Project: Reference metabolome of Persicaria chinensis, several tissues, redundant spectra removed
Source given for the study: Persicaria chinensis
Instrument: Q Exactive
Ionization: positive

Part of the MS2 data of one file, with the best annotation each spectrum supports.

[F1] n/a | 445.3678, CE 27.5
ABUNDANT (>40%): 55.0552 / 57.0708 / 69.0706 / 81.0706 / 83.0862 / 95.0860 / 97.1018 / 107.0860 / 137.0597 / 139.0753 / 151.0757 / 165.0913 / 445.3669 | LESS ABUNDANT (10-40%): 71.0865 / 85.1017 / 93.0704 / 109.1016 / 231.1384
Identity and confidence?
The ion is C29H49O3+.
Annotated peaks: 55.0552 C4H7+ | 57.0708 C4H9+ | 69.0706 C5H9+ | 71.0865 C5H11+ | 81.0706 C6H9+ | 83.0862 C6H11+ | 85.1017 C6H13+ | 93.0704 C7H9+ | 95.0860 C7H11+ | 97.1018 C7H13+ | 107.0860 C8H11+ | 109.1016 C8H13+ | 137.0597 C8H9O2+ | 139.0753 C8H11O2+ | 151.0757 C9H11O2+ | 165.0913 C10H13O2+ | 231.1384 C15H19O2+ | 445.3669 precursor
Candidates for C29H48O3 [M+H]+, with the chance of each: CC(=CC(=O)c1c(C)c(O)c(C)c(C)c1O)CCCC(C)CCCC(C)CCCC(C)C, p=6% | CC(=CCC1=C(C)C(=O)C2(C)OC2(C)C1=O)CCCC(C)CCCC(C)CCCC(C)C, p=3% | Cc1c(C)c2c(c(C=O)c1O)CCC(C)(CCCC(C)CCCC(C)CCCC(C)C)O2, p=3% | Cc1cc2c(c(C)c1O)C(=O)CC(C)(CCCC(C)CCCC(C)CCCCC(C)C)O2 (in silico), p=3% | not listed, p=85%

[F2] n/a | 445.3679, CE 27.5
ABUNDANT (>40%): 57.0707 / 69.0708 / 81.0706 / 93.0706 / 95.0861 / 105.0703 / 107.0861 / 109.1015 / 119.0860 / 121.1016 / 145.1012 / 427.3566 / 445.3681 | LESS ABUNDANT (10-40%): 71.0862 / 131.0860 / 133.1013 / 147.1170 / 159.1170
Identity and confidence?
The ion is C29H49O3+.
Annotated peaks: 57.0707 C4H9+ | 69.0708 C5H9+ | 71.0862 C5H11+ | 81.0706 C6H9+ | 93.0706 C7H9+ | 95.0861 C7H11+ | 105.0703 C8H9+ | 107.0861 C8H11+ | 109.1015 C8H13+ | 119.0860 C9H11+ | 121.1016 C9H13+ | 131.0860 C10H11+ | 133.1013 C10H13+ | 145.1012 C11H13+ | 147.1170 C11H15+ | 159.1170 C12H15+ | 427.3566 C29H47O2+ (H2O lost) | 445.3681 precursor

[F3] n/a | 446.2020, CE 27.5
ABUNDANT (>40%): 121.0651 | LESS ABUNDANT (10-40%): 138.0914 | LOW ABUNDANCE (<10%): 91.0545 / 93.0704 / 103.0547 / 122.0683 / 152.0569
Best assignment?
Ion C20H32NO10+, likely [M+H]+ of C20H31NO10; structure open.
Annotated peaks: 93.0704 C7H9+ | 103.0547 C8H7+ | 121.0651 C8H9O+ | 138.0914 C8H12NO+
Candidates for C20H31NO10 [M+H]+, with the chance of each: CC1OC(Oc2ccc(CCN)cc2)C(O)C(OC2OC(CO)C(O)C(O)C2O)C1O (in silico), p=10% | CC1OC(Oc2ccc(CCN)cc2)C(O)C(O)C1OC1OC(CO)C(O)C(O)C1O (in silico), p=7% | not listed, p=83%

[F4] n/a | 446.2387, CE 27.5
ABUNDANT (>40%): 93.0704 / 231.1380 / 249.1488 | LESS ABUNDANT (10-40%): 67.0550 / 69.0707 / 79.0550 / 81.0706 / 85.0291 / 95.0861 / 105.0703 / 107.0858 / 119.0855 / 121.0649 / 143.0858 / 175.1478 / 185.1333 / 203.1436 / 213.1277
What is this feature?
Ion C21H36NO9+, likely [M+NH4]+ of C21H32O9; structure open. Class: Prenol lipids.
Annotated peaks: 67.0550 C5H7+ | 69.0707 C5H9+ | 79.0550 C6H7+ | 81.0706 C6H9+ | 85.0291 C4H5O2+ | 93.0704 C7H9+ | 95.0861 C7H11+ | 105.0703 C8H9+ | 107.0858 C8H11+ | 119.0855 C9H11+ | 121.0649 C8H9O+ | 143.0858 C11H11+ | 175.1478 C13H19+ | 185.1333 C14H17+ | 203.1436 C14H19O+ | 213.1277 C15H17O+ | 231.1380 C15H19O2+ | 249.1488 C15H21O3+

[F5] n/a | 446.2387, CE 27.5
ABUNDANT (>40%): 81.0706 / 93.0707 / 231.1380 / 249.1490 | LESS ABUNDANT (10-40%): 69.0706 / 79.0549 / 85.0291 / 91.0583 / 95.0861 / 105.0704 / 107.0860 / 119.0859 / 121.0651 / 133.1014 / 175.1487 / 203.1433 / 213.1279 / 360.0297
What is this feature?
Ion C21H36NO9+, likely [M+NH4]+ of C21H32O9; structure open. Class: Prenol lipids.
Annotated peaks: 69.0706 C5H9+ | 79.0549 C6H7+ | 81.0706 C6H9+ | 85.0291 C4H5O2+ | 93.0707 C7H9+ | 95.0861 C7H11+ | 105.0704 C8H9+ | 107.0860 C8H11+ | 119.0859 C9H11+ | 121.0651 C8H9O+ | 133.1014 C10H13+ | 175.1487 C13H19+ | 203.1433 C14H19O+ | 213.1279 C15H17O+ | 231.1380 C15H19O2+ | 249.1490 C15H21O3+
